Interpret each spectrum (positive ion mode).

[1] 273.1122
up to 10%: 103.054 [C8H7+ loss of C8H10O4], 195.138, 151.076 [C9H11O2+ loss of C7H6O2], 139.076 [C8H11O2+ loss of C8H6O2], 121.064 [C8H9O+ loss of C8H8O3], 91.054 [C7H7+ loss of C9H10O4], 195.080 [C14H11O+ loss of C2H6O3], 227.107 [C15H15O2+ loss of CH2O2], 135.080 [C9H11O+ loss of C7H6O3], 241.086 [C15H13O3+ loss of CH4O]
10 to 50%: 137.060 [C8H9O2+ loss of C8H8O2], 149.060 [C9H9O2+ loss of C7H8O2], 131.049 [C9H7O+ loss of C7H10O3], 135.044 [C8H7O2+ loss of C8H10O2], 164.083 [C10H12O2+•], 107.049 [C7H7O+ loss of C9H10O3], 226.095
over 50%: 273.112 [precursor]
Result: Composition C16H17O4+; not identified further. Confidence 1.00. Elutes at 259 s.

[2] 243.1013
up to 10%: 106.037, 92.058, 95.049, 225.091, 138.063
10 to 50%: 137.060 [C8H9O2+ loss of C7H6O], 243.102 [precursor], 151.039 [C8H7O3+ loss of C7H8]
over 50%: 105.034 [C7H5O+ loss of C8H10O2], 91.054 [C7H7+ loss of C8H8O3]
Result: Composition C15H15O3+; not identified further. Confidence 1.00. Elutes at 270 s.

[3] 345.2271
10 to 50%: 93.070 [C7H9+], 107.086 [C8H11+], 206.027, 67.055 [C5H7+], 139.112 [C9H15O+], 326.084, 125.096 [C8H13O+], 79.054 [C6H7+], 109.101 [C8H13+], 119.086 [C9H11+], 131.085 [C10H11+], 211.132 [C12H19O3+ loss of C6H14O3], 203.127 [C10H19O4+ loss of C8H14O2]
over 50%: 291.195 [C18H27O3+ loss of 3 H2O], 121.101, 273.185 [C18H25O2+ loss of H8O4], 95.086 [C7H11+], 81.070 [C6H9+]
Result: C18H33O6+; most likely C18H32O6 as [M+H]+. No structure assigned. Confidence 0.96. Elutes at 211 s.
Possible structures for C18H32O6 [M+H]+ (probability): delta14-9-PhytoF, CCC(O)C=CC(O)C1CC(O)C(CCCCCCCC(=O)O)O1 13%; FA 18:2+4O, CCC(O)C1CC(O)C(C=CC(O)CCCCCCCC(=O)O)O1 8%; delta10-13-PhytoF, CCC1OC(C(O)C=CC(O)CCCCCCCC(=O)O)CC1O 6%; delta14-10-PhytoF, CCC(O)C=CC1OC(C(O)CCCCCCCC(=O)O)CC1O 4%; none of these 69%

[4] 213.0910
up to 10%: 136.047, 167.086 [C13H11+ loss of CH2O2], 103.054 [C8H7+ loss of C6H6O2], 121.028 [C7H5O2+ loss of C7H8], 195.080 [C14H11O+ loss of H2O], 108.053, 177.070, 109.028, 143.086, 129.070
10 to 50%: 107.049 [C7H7O+ loss of C7H6O], 91.054 [C7H7+ loss of C7H6O2]
over 50%: 135.044 [C8H7O2+ loss of C6H6], 213.091 [precursor]
Result: Composition C14H13O2+; not identified further. Class: Stilbenes. Confidence 1.00. Elutes at 242 s.

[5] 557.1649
up to 10%: 107.086 [C8H11+], 86.097, 81.070 [C6H9+], 95.085 [C7H11+], 109.028, 123.081, 119.086, 161.133, 159.117, 121.101, 84.081, 93.070, 70.066, 72.081
10 to 50%: 169.050 [C8H9O4+], 145.028 [C9H5O2+], 178.058
over 50%: 177.055 [C10H9O3+]
Result: Composition C28H29O12+; not identified further. Confidence 0.91. Elutes at 250 s.

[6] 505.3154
10 to 50%: 171.117 [C13H15+], 135.117 [C10H15+]
over 50%: 173.133 [C13H17+], 175.148 [C13H19+], 95.086 [C7H11+], 107.086 [C8H11+], 121.101, 145.101 [C11H13+], 159.117 [C12H15+], 147.117 [C11H15+], 187.148 [C14H19+], 133.101, 105.070 [C8H9+], 81.070 [C6H9+], 161.133 [C12H17+], 119.086 [C9H11+], 109.101 [C8H13+], 93.070 [C7H9+]
Result: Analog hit: ilexgeninA | CC1CCC2(C(=O)O)CCC3(C)C(=CCC4C5(C)CCC(O)C(C)(C(=O)O)C5CCC43C)C2C1(C)O | [M+H]+ | delta +1.9793 | +O -CH2. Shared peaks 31, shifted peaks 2. Ion C29H45O7+, neutral C29H44O7. Treat the relationship as a lead only. Elutes at 237 s.

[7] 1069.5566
10 to 50%: 141.018 [C6H5O4+], 95.085 [C7H11+], 109.101 [C8H13+], 201.163 [C15H21+], 203.179 [C15H23+], 71.049 [C4H7O+], 217.195 [C16H25+], 177.164 [C13H21+], 129.054 [C6H9O3+], 405.351 [C30H45+], 189.164 [C14H21+], 101.023 [C4H5O3+], 424.365, 121.101
over 50%: 145.049 [C6H9O4+], 85.028 [C4H5O2+], 423.362 [C30H47O+], 127.039 [C6H7O3+]
Result: Soyasaponin bg, CC1=C(O)C(=O)CC(OC2CC(C)(C)CC3C4=CCC5C6(C)CCC(OC7OC(C(=O)O)C(O)C(O)C7OC7OC(CO)C(O)C(O)C7OC7OC(C)C(O)C(O)C7O)C(C)(CO)C6CCC5(C)C4(C)CCC23C)O1 or a close isomer (C54H84O21, [M+H]+). Confidence 0.90. Elutes at 276 s.
Possible structures (probability): Soyasaponin bg, CC1=C(O)C(=O)CC(OC2CC(C)(C)CC3C4=CCC5C6(C)CCC(OC7OC(C(=O)O)C(O)C(O)C7OC7OC(CO)C(O)C(O)C7OC7OC(C)C(O)C(O)C7O)C(C)(CO)C6CCC5(C)C4(C)CCC23C)O1 as [M+H]+ 21%; Primulic acid, CC1OC(OC2C(OC3CCC4(C)C(CCC5(C)C4CC=C4C6CC(C)(C)CCC6(CO)C(O)CC45C)C3(C)C)OC(C(=O)O)C(OC3OC(COC4OC(CO)C(O)C(O)C4O)C(O)C(O)C3O)C2O)C(O)C(O)C1O as [M+H-2H2O]+ 3%; none of these 76%

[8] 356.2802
10 to 50%: 119.086 [C9H11+], 295.245, 175.148 [C13H19+ loss of C7H19NO4]
over 50%: 135.117 [C10H15+], 95.085 [C7H11+], 107.085 [C8H11+], 81.070 [C6H9+], 147.117 [C11H15+], 109.101 [C8H13+], 215.180, 161.132 [C12H17+ loss of C8H21NO4], 121.101, 275.201 [C18H27O2+ loss of C2H11NO2], 133.101, 159.117 [C12H15+ loss of C8H23NO4], 149.133 [C11H17+], 93.070 [C7H9+], 105.070 [C8H9+]
Result: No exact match. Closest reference: Deoxycholic acid, CC(CCC(=O)O)C1CCC2C3CCC4CC(O)CCC4(C)C3CC(O)C12C ([M+NH4]+ 410.3265), shifted by -54.0470 (-C4H6). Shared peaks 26, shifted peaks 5. Ion C20H38NO4+, neutral C20H34O4. The scaffold is a hypothesis. Elutes at 275 s.

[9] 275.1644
up to 10%: 107.049 [C7H7O+ loss of C10H16O2], 133.065 [C9H9O+ loss of C8H14O2], 159.081 [C11H11O+ loss of C6H12O2], 109.101 [C8H13+ loss of C9H10O3], 97.065 [C6H9O+ loss of C11H14O2], 230.162, 109.065, 95.086 [C7H11+ loss of C10H12O3], 121.065 [C8H9O+ loss of C9H14O2], 148.084, 133.101, 105.070 [C8H9+ loss of C9H14O3], 257.153 [C17H21O2+ loss of H2O], 161.096 [C11H13O+ loss of C6H10O2]
10 to 50%: 147.081 [C10H11O+ loss of C7H12O2], 229.159 [C16H21O+ loss of CH2O2], 173.096 [C12H13O+ loss of C5H10O2]
over 50%: 275.164 [precursor]
Result: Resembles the [M+H-H2O]+ spectrum of 7-hydroxy-1,4a-dimethyl-9-oxo-7-propan-2-yl-2,3,4,4b,5,6,10,10a-octahydrophenanthrene-1-carboxylic acid (CC(C)C1(O)C=C2C(=O)CC3C(C)(C(=O)O)CCCC3(C)C2CC1, m/z 317.2111); the precursor differs by -C3H6. 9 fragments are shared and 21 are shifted. That gives C17H23O3+. Treat the relationship as a lead only. Elutes at 239 s.

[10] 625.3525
up to 10%: 267.174 [C19H23O+], 186.100, 211.112 [C15H15O+], 197.096 [C14H13O+], 70.065, 268.178
10 to 50%: 314.183
over 50%: 313.179 [C20H25O3+], 185.096 [C13H13O+]
Result: Composition C40H49O6+; not identified further. Confidence 0.97. Elutes at 240 s.

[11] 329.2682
10 to 50%: 109.101 [C8H13+], 67.055, 261.221 [C18H29O+ loss of CH8O3], 121.101, 123.117 [C9H15+], 280.235, 69.070, 107.085 [C8H11+], 93.070 [C7H9+], 135.117 [C10H15+ loss of C9H22O4], 147.117 [C11H15+ loss of C8H22O4], 161.133 [C12H17+ loss of C7H20O4], 137.133 [C10H17+ loss of C9H20O4], 83.086 [C6H11+], 297.242
over 50%: 279.231 [C18H31O2+ loss of CH6O2], 95.086 [C7H11+], 81.070 [C6H9+]
Result: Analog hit: 8-hydroxy-8-(3-octyloxiran-2-yl)octanoic acid | CCCCCCCCC1OC1C(O)CCCCCCC(=O)O | [M+H]+ | delta +14.0157 | +CH2. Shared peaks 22, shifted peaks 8. Likely C19H36O4, observed as [M+H]+. The formula is firmer than the structure. Elutes at 264 s.

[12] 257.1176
up to 10%: 214.095, 131.049 [C9H7O+ loss of C7H10O2], 239.107 [C16H15O2+ loss of H2O], 121.101, 95.086 [C7H11+ loss of C9H6O3], 81.070 [C6H9+ loss of C10H8O3], 69.070 [C5H9+ loss of C11H8O3], 107.049 [C7H7O+ loss of C9H10O2], 232.927, 129.070, 91.054, 135.117, 84.960, 67.055, 107.085, 250.938
over 50%: 257.117 [precursor], 213.091 [C14H13O2+ loss of C2H4O]
Result: Composition C16H17O3+; not identified further. Confidence 1.00. Elutes at 212 s.

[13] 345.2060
up to 10%: 171.080 [C12H11O+ loss of C9H18O3], 227.143 [C16H19O+ loss of C5H10O3], 59.050 [C3H7O+], 215.107 [C14H15O2+ loss of C7H14O2], 267.174, 157.101, 286.188, 229.122
10 to 50%: 345.206 [precursor], 204.110, 285.184 [C19H25O2+ loss of C2H4O2]
over 50%: 203.107 [C13H15O2+ loss of C8H14O2]
Result: C21H29O4+; most likely C21H28O4 as [M+H]+. No structure assigned. Confidence 0.97. Elutes at 284 s.
Possible structures for C21H28O4 [M+H]+ (probability): Methyl 15-hydroxy-7-oxodehydroabietate, COC(=O)C1(C)CCCC2(C)c3ccc(C(C)(C)O)cc3C(=O)CC12 38%; COC(=O)C1(C)CCCC2(C)c3cc(OC)c(C(C)=O)cc3CCC12 27%; COC(=O)C1(C)CCCC2(C)c3cc(O)c(C(C)C)cc3C(=O)CC12 5%; none of these 30%

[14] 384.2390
up to 10%: 275.200 [C18H27O2+ loss of C2H7NO4], 109.101 [C8H13+]
10 to 50%: 107.085 [C8H11+], 367.333, 350.305, 303.195 [C19H27O3+ loss of CH7NO3], 321.205 [C19H29O4+ loss of CH5NO2], 331.192 [C20H27O4+ loss of 2 H2O + NH3], 285.185 [C19H25O2+ loss of CH9NO4], 349.202 [C20H29O5+ loss of H2O + NH3], 72.081, 149.096 [C10H13O+], 168.110, 121.101, 95.085 [C7H11+], 81.070 [C6H9+]
over 50%: 167.107 [C10H15O2+], 384.244
Result: C20H34NO6+; most likely C20H30O6 as [M+NH4]+. No structure assigned. Confidence 0.95. Elutes at 257 s.

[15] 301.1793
up to 10%: 95.086 [C7H11+], 143.085 [C11H11+ loss of C8H14O3], 132.089, 133.065 [C9H9O+ loss of C10H16O2], 173.096 [C12H13O+ loss of C7H12O2], 133.101, 110.105, 117.070 [C9H9+ loss of C10H16O3], 211.148 [C16H19+ loss of C3H6O3], 255.210, 147.080 [C10H11O+ loss of C9H14O2], 81.070 [C6H9+], 173.132 [C13H17+ loss of C6H8O3]
10 to 50%: 255.174 [C18H23O+ loss of CH2O2], 109.101 [C8H13+ loss of C11H12O3], 256.177
over 50%: 301.179 [precursor], 131.086 [C10H11+ loss of C9H14O3]
Result: C19H25O3+; most likely C19H24O3 as [M+H]+. No structure assigned. Class: Prenol lipids. Confidence 0.98. Elutes at 285 s.
Possible structures for C19H24O3 [M+H]+ (probability): Angustanoic acid G, CC(=O)c1ccc2c(c1)CCC1C(C)(C(=O)O)CCCC21C 49%; none of these 51%

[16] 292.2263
up to 10%: 229.159, 275.200 [C18H27O2+ loss of NH3], 168.102, 81.070 [C6H9+], 107.086 [C8H11+ loss of C10H19NO2], 95.086 [C7H11+ loss of C11H19NO2], 151.112 [C10H15O+ loss of C8H15NO], 245.153, 211.148, 109.101 [C8H13+ loss of C10H17NO2], 105.070 [C8H9+ loss of C10H21NO2], 93.070 [C7H9+ loss of C11H21NO2], 147.117 [C11H15+ loss of C7H15NO2], 275.164, 133.101, 67.055 [C5H7+]
10 to 50%: 274.216 [C18H28NO+ loss of H2O]
over 50%: 292.227 [precursor]
Result: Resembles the [M+H-2H2O]+ spectrum of FA 18:2;O3 (m/z 293.2111); the precursor differs by +HN -O. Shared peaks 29, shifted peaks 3. That gives C18H30NO2+. The scaffold is a hypothesis. Elutes at 203 s.

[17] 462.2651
10 to 50%: 209.133 [C16H17+], 319.242 [C24H31+ loss of C2H9NO4S], 227.144 [C16H19O+], 199.149 [C15H19+], 107.086 [C8H11+], 81.070 [C6H9+], 159.117 [C12H15+], 208.063 [C7H14NO4S+], 95.085 [C7H11+], 119.086 [C9H11+], 213.164 [C16H21+], 133.101, 145.101 [C11H13+], 93.070 [C7H9+], 109.101 [C8H13+]
over 50%: 126.022 [C2H8NO3S+], 462.266 [precursor], 337.252 [C24H33O+ loss of C2H7NO3S]
Result: Level 3: related to the [M+H-2H2O]+ ion of (((7a,12b)-7,12-dihydroxy-24-oxocholan-24-yl)amino)ethanesulfonic acid, CC(CCC(=O)NCCS(=O)(=O)O)C1CCC2C3C(O)CC4CCCCC4(C)C3CC(O)C12C, with -H2 (-2.0157 Da). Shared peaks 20, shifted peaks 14. Ion formula C26H40NO4S+. The scaffold is a hypothesis. Elutes at 208 s.

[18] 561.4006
up to 10%: 67.055 [C5H7+], 121.101, 261.221 [C18H29O+], 211.132 [C12H19O3+], 119.085 [C9H11+], 280.235
10 to 50%: 147.117 [C11H15+], 279.231 [C18H31O2+], 81.070 [C6H9+], 95.086 [C7H11+], 165.127 [C11H17O+], 193.122 [C12H17O2+], 297.242 [C18H33O3+], 230.147, 123.117 [C9H15+], 109.101 [C8H13+], 175.112 [C12H15O+]
over 50%: 229.143 [C12H21O4+]
Result: C30H57O9+; most likely C30H56O9 as [M+H]+. No structure assigned. Confidence 0.94. Elutes at 286 s.

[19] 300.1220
up to 10%: 123.044 [C7H7O2+ loss of C10H11NO2], 107.049 [C7H7O+ loss of C10H11NO3], 180.065 [C9H10NO3+ loss of C8H8O], 162.055, 107.085, 139.059, 81.070, 95.086, 121.101, 122.060, 133.101, 145.101, 84.081
10 to 50%: 138.055 [C7H8NO2+ loss of C10H10O2], 133.065 [C9H9O+ loss of C8H9NO3], 259.115, 300.122 [precursor]
over 50%: 258.112 [C15H16NO3+ loss of C2H2O]
Result: C17H18NO4+; most likely C17H17NO4 as [M+H]+. No structure assigned. Confidence 0.92. Elutes at 197 s.

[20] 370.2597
10 to 50%: 253.195 [C19H25+ loss of CH11NO5], 211.149, 300.196 [C19H26NO2+ loss of CH10O3], 123.117 [C9H15+], 201.164 [C15H21+ loss of C5H15NO5], 289.216 [C19H29O2+ loss of CH7NO3], 318.214, 299.200 [C20H27O2+ loss of H9NO3], 335.221 [C20H31O4+ loss of H2O + NH3], 81.070 [C6H9+], 133.101, 93.070 [C7H9+], 109.101 [C8H13+], 95.086 [C7H11+], 247.170
over 50%: 317.211 [C20H29O3+ loss of 2 H2O + NH3], 271.205 [C19H27O+ loss of CH9NO4], 228.048
Result: Composition C20H36NO5+; not identified further. Confidence 0.99. Elutes at 235 s.

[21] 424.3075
10 to 50%: 372.262, 335.236 [C24H31O+ loss of H11NO4], 390.273, 95.085 [C7H11+], 159.117 [C12H15+], 81.070 [C6H9+], 354.251, 135.117 [C10H15+], 107.085 [C8H11+], 121.101, 147.117 [C11H15+], 109.101 [C8H13+], 145.101 [C11H13+], 173.132 [C13H17+], 336.241
over 50%: 389.269 [C24H37O4+ loss of H2O + NH3], 371.258 [C24H35O3+ loss of 2 H2O + NH3], 353.247 [C24H33O2+ loss of H9NO3]
Result: Composition C24H42NO5+; not identified further. Class: Steroids and steroid derivatives. Confidence 1.00. Elutes at 256 s.

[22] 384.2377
10 to 50%: 285.185 [C19H25O2+ loss of CH9NO4], 321.205 [C19H29O4+ loss of CH5NO2], 171.117 [C13H15+], 120.044, 349.201 [C20H29O5+ loss of H2O + NH3], 95.086 [C7H11+], 81.070 [C6H9+], 331.190 [C20H27O4+ loss of 2 H2O + NH3], 275.200 [C18H27O2+ loss of C2H7NO4], 109.101 [C8H13+], 258.193, 121.101, 93.070 [C7H9+]
over 50%: 167.107 [C10H15O2+], 257.190 [C18H25O+ loss of C2H9NO5], 149.096 [C10H13O+], 107.086 [C8H11+], 303.195 [C19H27O3+ loss of CH7NO3]
Result: Composition C20H34NO6+; not identified further. Confidence 0.96. Elutes at 231 s.

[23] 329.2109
10 to 50%: 329.211 [precursor], 251.179 [C19H23+ loss of C2H6O3], 187.112 [C13H15O+ loss of C8H14O2], 312.203, 270.193, 107.086 [C8H11+], 125.096 [C8H13O+], 275.200 [C18H27O2+ loss of C3H2O], 211.148 [C16H19+ loss of C5H10O3], 95.085 [C7H11+], 189.112, 97.065 [C6H9O+], 81.070 [C6H9+], 97.101 [C7H13+], 69.070 [C5H9+], 145.101 [C11H13+ loss of C10H16O3]
over 50%: 269.190 [C19H25O+ loss of C2H4O2], 311.199 [C21H27O2+ loss of H2O]
Result: Composition C21H29O3+; not identified further. Confidence 1.00. Elutes at 268 s.

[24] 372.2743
10 to 50%: 133.101, 93.070 [C7H9+], 109.101 [C8H13+], 159.117 [C12H15+], 121.101, 273.185 [C18H25O2+ loss of C2H13NO3], 119.086 [C9H11+], 83.086 [C6H11+], 147.117 [C11H15+], 135.117 [C10H15+]
over 50%: 125.096 [C8H13O+], 355.263, 294.242 [C18H32NO2+ loss of C2H6O3], 189.112 [C9H17O4+ loss of C11H21NO], 97.101 [C7H13+], 95.086 [C7H11+], 81.070 [C6H9+], 107.086 [C8H11+]
Result: Composition C20H38NO5+; not identified further. Confidence 0.98. Elutes at 209 s.

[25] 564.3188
up to 10%: 159.117 [C12H15+], 395.295, 145.101 [C11H13+], 95.086 [C7H11+], 241.194 [C18H25+], 213.164 [C16H21+], 227.180 [C17H23+], 81.070 [C6H9+], 255.210 [C19H27+], 107.086 [C8H11+], 443.288, 201.163, 147.117, 171.117
10 to 50%: 431.316, 414.309, 432.319
over 50%: 413.305 [C24H45O3S+ loss of C3H5NO6]
Result: C27H50NO9S+; most likely C27H46O9S as [M+NH4]+. No structure assigned. Class: Steroids and steroid derivatives. Confidence 0.98. Elutes at 230 s.

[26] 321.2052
up to 10%: 81.070 [C6H9+], 109.101 [C8H13+], 257.189 [C18H25O+ loss of CH2O2 + H2O], 93.070 [C7H9+], 147.117 [C11H15+ loss of C8H14O4], 105.070 [C8H9+], 108.089, 161.132 [C12H17+ loss of C7H12O4], 69.070 [C5H9+]
10 to 50%: 321.205 [precursor], 121.101, 149.096 [C10H13O+ loss of C9H16O3], 168.110, 275.201 [C18H27O2+ loss of CH2O2], 95.086 [C7H11+], 303.195 [C19H27O3+ loss of H2O]
over 50%: 167.107 [C10H15O2+ loss of C9H14O2], 107.086 [C8H11+]
Result: Composition C19H29O4+; not identified further. Confidence 0.99. Elutes at 261 s.
Possible structures for C19H28O4 [M+H]+ (probability): CC1(C(=O)O)CCCC2(C)C3CCC4(O)CC3(CCC12)CC4=O 15%; none of these 85%

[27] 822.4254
up to 10%: 376.187, 345.149, 183.113 [C9H15N2O2+], 202.127, 429.234, 70.065 [C4H8N+], 604.298, 230.122, 87.100, 491.216
10 to 50%: 120.081 [C8H10N+], 233.165 [C14H21N2O+], 261.160 [C15H21N2O2+], 457.230
over 50%: 201.123 [C9H17N2O3+], 86.097 [C5H12N+], 344.146, 229.119
Result: C38H60N7O13+; most likely C38H59N7O13 as [M+H]+. No structure assigned. Class: Polypeptides. Confidence 0.95. Elutes at 192 s.

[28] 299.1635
10 to 50%: 81.070 [C6H9+], 253.159 [C18H21O+ loss of CH2O2], 95.086 [C7H11+], 211.149 [C16H19+ loss of C3H4O3], 131.086 [C10H11+ loss of C9H12O3], 280.235, 253.197, 171.117 [C13H15+ loss of C6H8O3], 67.055 [C5H7+], 109.101 [C8H13+ loss of C11H10O3], 107.086 [C8H11+ loss of C11H12O3], 210.136, 252.181, 145.101 [C11H13+ loss of C8H10O3], 69.070 [C5H9+], 147.117 [C11H15+ loss of C8H8O3]
over 50%: 155.086 [C12H11+ loss of C7H12O3], 299.164 [precursor]
Result: Composition C19H23O3+; not identified further. Confidence 1.00. Elutes at 231 s.
Possible structures for C19H22O3 [M+H]+ (probability): CC(=O)c1ccc2c(c1)C1C(=O)OCC3(C)CCCC2(C)C13 7%; CC(C)c1ccc2c(c1)C(=O)CC1C3(C)CCCC21OC3=O 4%; none of these 89%

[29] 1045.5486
up to 10%: 147.117 [C11H15+]
10 to 50%: 85.029 [C4H5O2+], 141.018 [C6H5O4+], 95.085 [C7H11+], 405.351 [C30H45+], 129.055 [C6H9O3+], 109.101 [C8H13+], 203.180 [C15H23+], 424.363, 201.164 [C15H21+], 229.195 [C17H25+], 189.164 [C14H21+], 177.163 [C13H21+], 71.049 [C4H7O+], 217.195 [C16H25+], 161.132 [C12H17+], 159.029 [C6H7O5+]
over 50%: 423.362 [C30H47O+]
Result: Composition C52H85O21+; not identified further. Confidence 1.00. Elutes at 257 s.

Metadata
Sample origin: Mus musculus
Instrument: Q Exactive
Study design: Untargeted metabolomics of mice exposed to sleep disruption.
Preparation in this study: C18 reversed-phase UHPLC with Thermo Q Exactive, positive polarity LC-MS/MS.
Sample: method: C18 reversed-phase UHPLC, positive mode, Q Exactive; treatment: sleep disruption (group not specified); strain: C57BL/6N
Project: ONR MouseStudy
Repository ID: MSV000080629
